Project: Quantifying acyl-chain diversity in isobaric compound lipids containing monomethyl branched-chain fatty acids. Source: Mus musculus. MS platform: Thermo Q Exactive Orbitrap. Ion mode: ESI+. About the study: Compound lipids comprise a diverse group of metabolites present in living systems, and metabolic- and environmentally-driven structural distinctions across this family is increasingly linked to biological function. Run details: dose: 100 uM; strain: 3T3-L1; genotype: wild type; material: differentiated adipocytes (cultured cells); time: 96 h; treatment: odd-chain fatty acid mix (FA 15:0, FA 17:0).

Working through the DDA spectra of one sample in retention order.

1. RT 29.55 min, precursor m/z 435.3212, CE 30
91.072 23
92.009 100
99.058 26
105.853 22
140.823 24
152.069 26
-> No annotation.

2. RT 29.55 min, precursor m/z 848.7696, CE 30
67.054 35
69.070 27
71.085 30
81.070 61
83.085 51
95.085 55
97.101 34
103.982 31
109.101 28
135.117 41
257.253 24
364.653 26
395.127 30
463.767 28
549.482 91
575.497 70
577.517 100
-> Likely formula C53H98O6 ([M+NH4]+, ion C53H102NO6+). Likely class: Glycerolipids. (p = 0.94).
Annotated peaks: 577.517 = C37H69O4+; 135.117 = C10H15+; 109.101 = C8H13+; 97.101 = C7H13+; 95.085 = C7H11+; 83.085 = C6H11+; 81.070 = C6H9+; 71.085 = C5H11+; 69.070 = C5H9+; 67.054 = C5H7+

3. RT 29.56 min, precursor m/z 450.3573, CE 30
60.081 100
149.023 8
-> Ion formula C27H48NO4+; adduct and structure open. (p = 0.97).
Annotated peaks: 149.023 = C8H5O3+; 60.081 = C3H10N+

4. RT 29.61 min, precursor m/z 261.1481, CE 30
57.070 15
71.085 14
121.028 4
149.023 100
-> Ion formula C16H21O3+; adduct and structure open. Likely class: Benzene and substituted derivatives. (p = 1.00).
Annotated peaks: 149.023 = C8H5O3+ (loss of C8H16); 71.085 = C5H11+ (loss of C11H10O3); 57.070 = C4H9+

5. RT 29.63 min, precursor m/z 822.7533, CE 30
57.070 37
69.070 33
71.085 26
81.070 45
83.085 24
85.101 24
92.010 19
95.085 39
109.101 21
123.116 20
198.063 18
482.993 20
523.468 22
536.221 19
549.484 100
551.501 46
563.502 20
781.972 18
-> triacylglycerol; TG 48:1; C51H96O6; [M+NH4]+. Only the total of carbons and double bonds is known.
Annotated peaks: 563.502 = C36H67O4+; 551.501 = C35H67O4+; 123.116 = C9H15+; 109.101 = C8H13+; 95.085 = C7H11+; 85.101 = C6H13+; 83.085 = C6H11+; 81.070 = C6H9+; 71.085 = C5H11+; 69.070 = C5H9+; 57.070 = C4H9+

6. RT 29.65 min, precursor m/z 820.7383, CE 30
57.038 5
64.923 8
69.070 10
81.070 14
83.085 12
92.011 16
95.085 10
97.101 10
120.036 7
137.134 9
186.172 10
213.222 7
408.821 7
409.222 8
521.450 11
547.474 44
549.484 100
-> Level 3: TG 48:2 | C51H94O6 | [M+NH4]+. Sum composition; the individual chains are not resolved.
Annotated peaks: 97.101 = C7H13+; 95.085 = C7H11+; 83.085 = C6H11+; 81.070 = C6H9+; 69.070 = C5H9+

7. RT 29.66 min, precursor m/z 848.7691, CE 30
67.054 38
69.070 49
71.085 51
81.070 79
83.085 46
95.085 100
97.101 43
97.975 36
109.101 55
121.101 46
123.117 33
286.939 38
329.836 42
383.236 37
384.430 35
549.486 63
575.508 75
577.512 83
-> Likely formula C53H98O6 ([M+NH4]+, ion C53H102NO6+). Likely class: Glycerolipids. (p = 0.93).
Annotated peaks: 549.486 = C35H65O4+; 123.117 = C9H15+; 121.101 = C9H13+; 109.101 = C8H13+; 97.101 = C7H13+; 95.085 = C7H11+; 83.085 = C6H11+; 81.070 = C6H9+; 71.085 = C5H11+; 69.070 = C5H9+; 67.054 = C5H7+

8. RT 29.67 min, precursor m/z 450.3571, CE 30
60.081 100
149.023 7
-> Ion formula C27H48NO4+; adduct and structure open. (p = 0.97).
Annotated peaks: 149.023 = C8H5O3+; 60.081 = C3H10N+

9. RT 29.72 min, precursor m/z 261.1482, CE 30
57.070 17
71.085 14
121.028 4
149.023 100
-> Ion formula C16H21O3+; adduct and structure open. Likely class: Benzene and substituted derivatives. (p = 1.00).
Annotated peaks: 149.023 = C8H5O3+ (loss of C8H16); 71.085 = C5H11+ (loss of C11H10O3); 57.070 = C4H9+

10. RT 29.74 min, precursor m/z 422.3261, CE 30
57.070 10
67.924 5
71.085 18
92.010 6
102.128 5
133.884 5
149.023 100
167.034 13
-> Likely formula C25H40O4 ([M+NH4]+, ion C25H44NO4+). Likely class: Benzene and substituted derivatives. (p = 0.93).
Annotated peaks: 167.034 = C8H7O4+; 149.023 = C8H5O3+; 71.085 = C5H11+; 57.070 = C4H9+

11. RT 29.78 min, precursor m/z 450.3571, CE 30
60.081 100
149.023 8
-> Tentative composition C27H48NO4+. (p = 0.56).
Annotated peaks: 149.023 = C8H5O3+; 60.081 = C3H10N+

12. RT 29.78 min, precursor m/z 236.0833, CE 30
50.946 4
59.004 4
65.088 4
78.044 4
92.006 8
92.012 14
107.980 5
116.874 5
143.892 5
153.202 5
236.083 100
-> No confident match or formula.

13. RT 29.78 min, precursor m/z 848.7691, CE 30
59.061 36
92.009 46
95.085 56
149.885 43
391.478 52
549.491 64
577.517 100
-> Likely formula C53H98O6 ([M+NH4]+, ion C53H102NO6+). Likely class: Glycerolipids. (p = 0.96).
Annotated peaks: 577.517 = C37H69O4+; 95.085 = C7H11+

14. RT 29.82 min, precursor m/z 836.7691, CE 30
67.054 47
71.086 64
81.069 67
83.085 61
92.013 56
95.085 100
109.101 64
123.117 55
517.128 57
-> Ion formula C52H102NO6+; adduct and structure open. Likely class: Glycerolipids. (p = 1.00).
Annotated peaks: 123.117 = C9H15+; 109.101 = C8H13+; 95.085 = C7H11+; 83.085 = C6H11+; 81.069 = C6H9+; 71.086 = C5H11+; 67.054 = C5H7+

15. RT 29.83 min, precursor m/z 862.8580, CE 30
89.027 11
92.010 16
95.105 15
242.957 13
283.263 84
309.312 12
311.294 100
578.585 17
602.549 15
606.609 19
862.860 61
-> Unknown.

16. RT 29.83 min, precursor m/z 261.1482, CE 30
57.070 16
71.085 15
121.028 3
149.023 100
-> Ion formula C16H21O3+; adduct and structure open. Likely class: Benzene and substituted derivatives. (p = 1.00).
Annotated peaks: 149.023 = C8H5O3+ (loss of C8H16); 71.085 = C5H11+ (loss of C11H10O3); 57.070 = C4H9+

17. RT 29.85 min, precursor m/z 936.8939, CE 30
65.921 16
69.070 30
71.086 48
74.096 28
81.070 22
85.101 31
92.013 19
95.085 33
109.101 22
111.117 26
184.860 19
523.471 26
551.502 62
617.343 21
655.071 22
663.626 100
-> Ion formula C59H118NO6+; adduct and structure open. Likely class: Glycerolipids. (p = 1.00).
Annotated peaks: 663.626 = C43H83O4+; 551.502 = C35H67O4+; 523.471 = C33H63O4+; 111.117 = C8H15+; 109.101 = C8H13+; 95.085 = C7H11+; 85.101 = C6H13+; 81.070 = C6H9+; 71.086 = C5H11+; 69.070 = C5H9+

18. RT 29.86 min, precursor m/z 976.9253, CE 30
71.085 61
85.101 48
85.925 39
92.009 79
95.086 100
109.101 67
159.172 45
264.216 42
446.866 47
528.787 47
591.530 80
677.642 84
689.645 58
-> Ion formula C62H122NO6+; adduct and structure open. Likely class: Glycerolipids. (p = 1.00).
Annotated peaks: 689.645 = C45H85O4+; 677.642 = C44H85O4+; 264.216 = C13H30NO4+; 109.101 = C8H13+; 95.086 = C7H11+; 85.101 = C6H13+; 71.085 = C5H11+

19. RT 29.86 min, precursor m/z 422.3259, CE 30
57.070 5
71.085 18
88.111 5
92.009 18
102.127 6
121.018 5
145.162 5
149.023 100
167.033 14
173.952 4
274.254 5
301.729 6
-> Likely formula C25H40O4 ([M+NH4]+, ion C25H44NO4+). Likely class: Benzene and substituted derivatives. (p = 0.91).
Annotated peaks: 167.033 = C8H7O4+; 149.023 = C8H5O3+; 71.085 = C5H11+; 57.070 = C4H9+

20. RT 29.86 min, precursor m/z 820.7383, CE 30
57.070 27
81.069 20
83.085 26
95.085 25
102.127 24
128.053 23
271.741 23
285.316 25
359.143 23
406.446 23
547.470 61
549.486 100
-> Ion formula C51H98NO6+; adduct and structure open. Likely class: Glycerolipids. (p = 0.99).
Annotated peaks: 549.486 = C35H65O4+; 547.470 = C35H63O4+; 95.085 = C7H11+; 83.085 = C6H11+; 81.069 = C6H9+; 57.070 = C4H9+
